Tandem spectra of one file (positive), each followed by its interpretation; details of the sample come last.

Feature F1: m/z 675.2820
70.064:274[C4H8N+] 72.080:61[C4H10N+] 116.071:34 157.098:158[C7H13N2O2+] 167.081:23 185.092:258[C8H13N2O3+] 199.071:76 217.082:133 227.067:122 235.093:329 245.077:306 332.145:999 344.145:32 657.271:25 675.282:705[precursor]
What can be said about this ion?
Ion formula C27H43N6O14+; adduct and structure open. (p = 0.92). RT 1.4 min.

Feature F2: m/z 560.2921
70.064:155[C4H8N+] 86.096:86[C5H12N+] 140.071:27 168.066:23 185.093:27 203.103:302[C8H15N2O4+] 217.118:999[C9H17N2O4+] 231.098:181[C9H15N2O5+] 263.140:57[C14H19N2O3+] 330.203:55 344.181:70[C15H26N3O6+] 360.192:91 560.292:177[precursor]
Best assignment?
C24H42N5O10+; most likely C24H41N5O10 as [M+H]+. No structure assigned. (p = 0.96). RT 3.3 min.
Candidates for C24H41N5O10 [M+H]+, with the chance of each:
- CCC(C)C(NC(=O)C(CCC(=O)O)NC(=O)C(N)C(C)O)C(=O)N1CCCC1C(=O)NC(C(=O)O)C(C)O (in silico) (12%)
- CC(C)CC(NC(=O)C(CCC(=O)O)NC(=O)C(N)C(C)O)C(=O)N1CCCC1C(=O)NC(C(=O)O)C(C)O (in silico) (7%)
- not listed (81%)

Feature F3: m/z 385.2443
70.064:438[C4H8N+] 86.096:135[C5H12N+] 110.071:227[C5H8N3+] 215.139:999[C10H19N2O3+] 272.161:190[C12H22N3O4+] 385.245:262[precursor]
Annotation?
C18H33N4O5+; most likely C18H32N4O5 as [M+H]+. No structure assigned. Likely class: Polypeptides. (p = 0.96). RT 2.7 min.

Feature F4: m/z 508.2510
86.096:157[C5H12N+] 110.071:999[C5H8N3+] 156.077:30 209.104:51[C9H13N4O2+] 227.114:132 391.212:21 508.252:525[precursor]
What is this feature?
Ion formula C22H34N7O7+; adduct and structure open. (p = 0.96). RT 2.2 min.

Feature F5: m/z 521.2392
70.064:80[C4H8N+] 116.070:167[C5H10NO2+] 136.075:133[C8H10NO+] 155.082:48[C7H11N2O2+] 261.123:999[C14H17N2O3+] 263.139:344[C14H19N2O3+]
What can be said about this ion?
Ion formula C28H33N4O6+; adduct and structure open. (p = 0.99). RT 2.0 min.

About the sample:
Organism or sample type: Burkholderia dolosa
Acquired on: impact II
Time: 48 h
Extract: solid-phase extraction
Medium: LB
Strain: AU0645
Dataset: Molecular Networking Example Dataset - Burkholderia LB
